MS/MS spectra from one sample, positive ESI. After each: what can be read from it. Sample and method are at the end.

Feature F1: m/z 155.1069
#1 79.0527 [2]
#2 82.0087 [3]
#3 85.0295 [7] C4H5O2+
#4 85.0666 [3]
#5 93.0715 [9]
#6 95.0514 [3]
#7 95.0858 [36] C7H11+
#8 96.0550 [3]
#9 96.0862 [3]
#10 99.0433 [2] C5H7O2+
#11 99.0802 [6] C6H11O+
#12 101.0586 [3] C5H9O2+
#13 103.9620 [3]
#14 107.0885 [2]
#15 109.1009 [21] C8H13+
#16 110.1047 [7]
#17 111.0811 [4] C7H11O+
#18 113.0585 [11] C6H9O2+
#19 113.0974 [3]
#20 114.0613 [2]
#21 119.0856 [9] C9H11+
#22 119.1083 [3]
#23 120.0858 [2]
#24 127.1105 [8] C8H15O+
#25 133.0420 [3]
#26 137.0960 [27] C9H13O+
#27 138.1042 [3]
#28 155.1067 [100] C9H15O2+ (precursor)
Call: The ion is C9H15O2+. Estimated probability 1.00. Retention time: 221 s.

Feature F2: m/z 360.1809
#1 93.0664 [6]
#2 97.1002 [6] C7H13+
#3 98.0684 [6]
#4 105.0343 [25] C7H5O+
#5 106.0357 [5]
#6 112.0849 [6]
#7 125.1064 [6]
#8 133.1085 [6]
#9 135.0768 [5]
#10 139.1128 [7] C9H15O+
#11 163.0759 [100] C10H11O2+
#12 163.1115 [7] C11H15O+
#13 164.0545 [7] C5H10NO5+
#14 164.0795 [24]
#15 167.1114 [5]
#16 217.1969 [6]
#17 221.1169 [7] C13H17O3+
#18 225.1764 [6]
#19 243.0308 [6]
#20 249.1776 [8]
#21 290.2587 [11]
#22 302.9981 [5]
#23 318.2060 [7]
#24 319.1784 [8]
#25 327.3022 [7]
#26 344.2102 [5]
#27 350.7135 [6]
#28 353.1376 [6]
Call: The ion is C20H26NO5+. Estimated probability 0.98. Retention time: 375 s.

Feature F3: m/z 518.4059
#1 81.0788 [11]
#2 95.0852 [8] C7H11+
#3 97.1003 [17] C7H13+
#4 107.0844 [6] C8H11+
#5 109.0912 [6]
#6 115.1105 [7] C7H15O+
#7 124.0879 [6]
#8 125.0967 [43] C8H13O+
#9 135.0805 [6] C9H11O+
#10 162.1251 [6]
#11 171.0995 [12]
#12 179.0701 [6] C10H11O3+
#13 179.1047 [8]
#14 189.1140 [19] C12H15NO+•
#15 209.0763 [6]
#16 227.1300 [53] C15H17NO+•
#17 228.1351 [7]
#18 239.2356 [7] C16H31O+
#19 245.1376 [54] C12H21O5+
#20 246.1444 [6]
#21 257.2439 [6]
#22 313.2733 [100] C19H37O3+
#23 314.2764 [15]
#24 315.2735 [6]
#25 481.3456 [6]
#26 481.3900 [6]
#27 483.3670 [63] C28H51O6+
#28 484.3705 [27]
Call: The ion is C28H56NO7+. Estimated probability 1.00. Retention time: 480 s.

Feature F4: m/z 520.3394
#1 83.0852 [5] C6H11+
#2 104.1079 [12] C5H14NO+
#3 109.0684 [5]
#4 134.1127 [5]
#5 163.0763 [9] C10H11O2+
#6 184.0739 [69] C5H15NO4P+
#7 185.0794 [6]
#8 240.1048 [5]
#9 261.1017 [5]
#10 299.1761 [5] C16H28O3P+
#11 332.1973 [5] C16H31NO4P+
#12 337.2820 [5]
#13 360.1769 [5]
#14 361.6687 [5]
#15 363.2242 [5]
#16 381.3233 [5]
#17 391.7036 [5]
#18 425.2740 [5]
#19 429.2517 [5]
#20 449.3968 [5]
#21 498.4927 [5]
#22 502.3230 [8]
#23 502.3840 [5]
#24 503.3255 [6]
#25 503.6145 [5]
#26 507.4941 [5]
#27 516.4952 [5]
#28 520.3403 [100] C26H51NO7P+ (precursor)
Call: LPC 18:2, C26H50NO7P, [M+H]+; lysophosphatidylcholine by its class-specific fragments. Retention time: 351 s.

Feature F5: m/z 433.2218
#1 107.0493 [51] C7H7O+
#2 108.0513 [18]
#3 121.0646 [10] C8H9O+
#4 131.0503 [17] C9H7O+
#5 133.0638 [23] C9H9O+
#6 147.0827 [10]
#7 149.0604 [9] C9H9O2+
#8 171.0845 [8]
#9 173.0606 [22] C11H9O2+
#10 173.0942 [13]
#11 174.0998 [9]
#12 187.1105 [26] C13H15O+
#13 188.1136 [11]
#14 189.1279 [16] C13H17O+
#15 203.0648 [11]
#16 209.0928 [10]
#17 213.1306 [11]
#18 239.0953 [11]
#19 245.1374 [9] C12H21O5+
#20 267.1357 [9] C18H19O2+
#21 307.1698 [100] C21H23O2+
#22 308.1733 [35]
#23 333.1810 [9]
#24 349.1763 [23]
#25 350.1828 [8]
#26 361.1789 [48] C24H25O3+
#27 362.1871 [13] C24H26O3+•
#28 379.1927 [9] C24H27O4+
Call: C24H33O7+; most likely C24H32O7 as [M+H]+. No structure assigned. Estimated probability 0.95. Retention time: 222 s.

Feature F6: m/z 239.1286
#1 105.0338 [22] C7H5O+
#2 106.0361 [3]
#3 117.0912 [19] C6H13O2+
#4 123.0419 [4]
#5 163.0759 [100] C10H11O2+
#6 164.0787 [9]
#7 239.1259 [8] C13H19O4+ (precursor)
Call: C13H19O4+; most likely C13H18O4 as [M+H]+. No structure assigned. Estimated probability 0.96. Retention time: 255 s.
Candidates for C13H18O4 [M+H]+, with the chance of each: 1-(2-hydroxypropoxy)propan-2-yl benzoate, CC(O)COCC(C)OC(=O)c1ccccc1, p=0.30; 3-(3-hydroxypropoxy)propyl benzoate, O=C(OCCCOCCCO)c1ccccc1, p=0.12; 2-(2-hydroxypropoxy)propyl benzoate, CC(O)COC(C)COC(=O)c1ccccc1, p=0.06; 1-(1-hydroxypropan-2-yloxy)propan-2-yl benzoate, CC(CO)OCC(C)OC(=O)c1ccccc1, p=0.06; 2-(1-hydroxypropan-2-yloxy)propyl benzoate, CC(CO)OC(C)COC(=O)c1ccccc1, p=0.03; something else, p=0.43

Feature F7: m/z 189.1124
#1 81.0690 [2]
#2 84.0884 [2]
#3 93.0721 [4]
#4 97.1010 [16] C7H13+
#5 98.1036 [2]
#6 99.0808 [2]
#7 101.0915 [2]
#8 107.0861 [8] C8H11+
#9 108.0917 [2]
#10 111.0803 [3] C7H11O+
#11 119.1052 [2]
#12 125.0151 [2]
#13 125.0959 [30] C8H13O+
#14 126.1020 [3]
#15 127.0707 [2]
#16 135.0864 [2]
#17 136.0812 [2]
#18 143.1084 [8]
#19 143.1463 [2]
#20 144.9621 [2]
#21 146.9314 [2]
#22 147.0423 [2]
#23 150.9954 [2]
#24 153.0917 [10] C9H13O2+
#25 154.0915 [3]
#26 171.1017 [37] C9H15O3+
#27 172.1067 [6]
#28 189.1123 [100] C9H17O4+ (precursor)
Call: C9H16O4, [M+H]+: Azelaic acid or an isomer (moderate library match). O=C(O)CCCCCCCC(=O)O. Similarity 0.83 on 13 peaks. Retention time: 189 s.

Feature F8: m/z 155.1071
#1 85.0278 [31] C4H5O2+
#2 93.0726 [16]
#3 95.0860 [81] C7H11+
#4 97.0650 [17] C6H9O+
#5 99.0414 [14]
#6 99.0788 [22]
#7 100.0848 [15]
#8 101.0596 [28] C5H9O2+
#9 102.0634 [21]
#10 109.1010 [42] C8H13+
#11 110.1048 [20]
#12 113.0572 [6]
#13 114.0911 [14]
#14 119.0844 [13] C9H11+
#15 127.1134 [17]
#16 137.0959 [39] C9H13O+
#17 139.1597 [16]
#18 155.1067 [100] C9H15O2+ (precursor)
Call: C9H15O2+; most likely C9H14O2 as [M+H]+. No structure assigned. Estimated probability 0.95. Retention time: 231 s.
Candidates for C9H14O2 [M+H]+, with the chance of each: Octahydrocoumarin, trans-(-)-, O=C1CCC2CCCCC2O1, p=0.17; 5-pent-1-enyloxolan-2-one, CCCC=CC1CCC(=O)O1, p=0.17; 5-(3-methylbut-1-enyl)oxolan-2-one, CC(C)C=CC1CCC(=O)O1, p=0.05; 5-(2,2-dimethylcyclopropyl)oxolan-2-one, CC1(C)CC1C1CCC(=O)O1, p=0.03; something else, p=0.58

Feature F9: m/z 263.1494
#1 86.8804 [3]
#2 90.0892 [3]
#3 97.1011 [17] C7H13+
#4 98.1019 [5]
#5 107.0844 [4] C8H11+
#6 111.8472 [3]
#7 125.0961 [48] C8H13O+
#8 126.1002 [5]
#9 143.1080 [6]
#10 153.0937 [4]
#11 171.1010 [34] C9H15O3+
#12 187.1207 [4]
#13 189.1133 [27] C9H17O4+
#14 190.1147 [3]
#15 191.1412 [4]
#16 205.0860 [3]
#17 209.1523 [6]
#18 217.0855 [4]
#19 227.1286 [66] C12H19O4+
#20 228.1333 [16]
#21 228.1702 [4]
#22 245.1388 [100] C12H21O5+
#23 246.1424 [12]
#24 247.1253 [3]
Call: C12H23O6+; most likely C12H22O6 as [M+H]+. No structure assigned. Estimated probability 0.96. Retention time: 186 s.

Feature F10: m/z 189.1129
#1 79.9941 [2]
#2 83.0860 [1] C6H11+
#3 91.0484 [1]
#4 93.0933 [1]
#5 97.1012 [18] C7H13+
#6 99.0828 [1]
#7 107.0860 [6] C8H11+
#8 113.9085 [1]
#9 115.0699 [1]
#10 125.0965 [29] C8H13O+
#11 126.0994 [3]
#12 126.1179 [1]
#13 126.9386 [1]
#14 127.1127 [1]
#15 135.0840 [4]
#16 143.1073 [3] C8H15O2+
#17 144.1077 [2]
#18 153.0916 [4] C9H13O2+
#19 166.0671 [1]
#20 167.0574 [2]
#21 170.0850 [1]
#22 171.1014 [29] C9H15O3+
#23 172.1070 [3]
#24 173.1225 [2]
#25 174.8600 [1]
#26 185.0515 [1]
#27 186.0779 [1]
#28 189.1122 [100] C9H17O4+ (precursor)
Call: [M+H]+ of C9H16O4. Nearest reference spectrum Azelaic acid, O=C(O)CCCCCCCC(=O)O; the fit is partial, so an isomer is as likely. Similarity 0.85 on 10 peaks. Retention time: 191 s.

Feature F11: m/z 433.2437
#1 95.0853 [8] C7H11+
#2 125.0952 [27] C8H13O+
#3 139.1127 [8] C9H15O+
#4 153.0921 [8] C9H13O2+
#5 167.1090 [8]
#6 171.0996 [24]
#7 171.1420 [9]
#8 189.1108 [17] C9H17O4+
#9 210.1216 [9]
#10 217.1430 [30] C11H21O4+
#11 227.1274 [80] C12H19O4+
#12 228.1314 [8]
#13 229.0713 [8] C10H13O6+
#14 229.1380 [10]
#15 231.1224 [11] C11H19O5+
#16 241.1466 [10]
#17 242.1495 [12]
#18 245.1399 [100] C12H21O5+
#19 246.1414 [30]
#20 259.1526 [11] C13H23O5+
#21 351.2104 [10]
#22 373.1266 [8]
#23 397.2221 [24] C21H33O7+
#24 398.2266 [8]
#25 415.2339 [71] C21H35O8+
#26 415.7393 [10]
#27 416.2384 [12]
#28 431.2643 [8]
Call: Tentative composition C21H37O9+. Retention time: 267 s.

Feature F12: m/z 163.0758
#1 84.0338 [13]
#2 105.0324 [60] C7H5O+
#3 132.0556 [24] C9H8O+•
#4 143.9945 [24]
#5 163.0762 [100] C10H11O2+ (precursor)
Call: The ion is C10H11O2+. Possibly formed in the source. Estimated probability 0.98. Retention time: 251 s.

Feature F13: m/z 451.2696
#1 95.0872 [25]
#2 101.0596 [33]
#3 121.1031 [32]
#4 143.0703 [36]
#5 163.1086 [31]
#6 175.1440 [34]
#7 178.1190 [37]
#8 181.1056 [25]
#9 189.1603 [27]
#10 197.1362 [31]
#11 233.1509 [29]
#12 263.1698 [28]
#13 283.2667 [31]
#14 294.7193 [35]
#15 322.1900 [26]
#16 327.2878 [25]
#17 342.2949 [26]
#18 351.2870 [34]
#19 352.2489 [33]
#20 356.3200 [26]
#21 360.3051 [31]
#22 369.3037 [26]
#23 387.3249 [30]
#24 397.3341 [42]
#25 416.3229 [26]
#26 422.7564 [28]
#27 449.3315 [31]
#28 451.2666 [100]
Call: No annotation. Retention time: 441 s.

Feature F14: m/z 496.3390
#1 100.9418 [13]
#2 104.1068 [26] C5H14NO+
#3 104.1303 [12]
#4 105.0350 [10]
#5 105.1104 [11]
#6 121.0660 [10]
#7 125.0938 [15]
#8 151.1180 [13]
#9 153.1701 [13]
#10 165.0823 [11]
#11 184.0728 [98] C5H15NO4P+
#12 216.0938 [13]
#13 220.0982 [13] C12H14NO3+
#14 231.1156 [10]
#15 251.1647 [13] C15H23O3+
#16 253.1250 [10]
#17 258.1067 [17]
#18 289.1353 [10]
#19 289.2401 [10]
#20 314.2748 [10]
#21 346.3231 [13]
#22 391.2001 [10]
#23 430.1088 [11]
#24 454.2393 [11]
#25 463.2765 [11]
#26 480.3356 [10]
#27 494.3690 [10]
#28 496.3393 [100] C24H51NO7P+ (precursor)
Call: Lipid: LPC 16:0 (C24H50NO7P, [M+H]+). Retention time: 365 s.

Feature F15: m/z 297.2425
#1 80.9768 [8]
#2 81.0709 [11] C6H9+
#3 85.0666 [6]
#4 97.1014 [7] C7H13+
#5 109.1018 [23] C8H13+
#6 121.1010 [12] C9H13+
#7 123.1176 [20] C9H15+
#8 127.1157 [7]
#9 135.1163 [15] C10H15+
#10 136.8640 [7]
#11 137.0967 [7] C9H13O+
#12 137.1320 [10] C10H17+
#13 153.1308 [18]
#14 155.1420 [11] C10H19O+
#15 156.1467 [8]
#16 165.1282 [7] C11H17O+
#17 169.1227 [95] C10H17O2+
#18 169.1492 [8]
#19 170.1248 [16]
#20 191.1423 [10]
#21 207.1752 [6] C14H23O+
#22 209.1574 [9]
#23 251.2355 [7] C17H31O+
#24 278.2238 [7]
#25 279.2318 [100] C18H31O2+
#26 279.2841 [6]
#27 280.2354 [18]
#28 297.2434 [17] C18H33O3+ (precursor)
Call: The ion is C18H33O3+. Estimated probability 1.00. Retention time: 395 s.

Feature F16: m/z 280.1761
#1 97.1001 [11] C7H13+
#2 101.0617 [4]
#3 103.0801 [4]
#4 111.0823 [4]
#5 125.0969 [32] C8H13O+
#6 126.0353 [5]
#7 133.0833 [4]
#8 135.0818 [4]
#9 141.1673 [5]
#10 143.1060 [4]
#11 144.1138 [4]
#12 151.1080 [4]
#13 153.0930 [4]
#14 159.8977 [4]
#15 171.1033 [21]
#16 172.1043 [4]
#17 189.1122 [34] C9H17O4+
#18 190.1194 [5]
#19 191.1176 [4]
#20 221.0903 [4]
#21 227.1286 [81] C12H19O4+
#22 227.1675 [5]
#23 228.1300 [19]
#24 245.1389 [100] C12H21O5+
#25 246.1416 [15]
#26 263.0796 [4]
#27 263.1511 [7]
#28 264.1550 [6]
Call: C12H26NO6+; most likely C12H22O6 as [M+NH4]+. No structure assigned. Estimated probability 0.96. Retention time: 186 s.

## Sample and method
Organism listed for the study: Homo sapiens
Acquired on: maXis
Preparation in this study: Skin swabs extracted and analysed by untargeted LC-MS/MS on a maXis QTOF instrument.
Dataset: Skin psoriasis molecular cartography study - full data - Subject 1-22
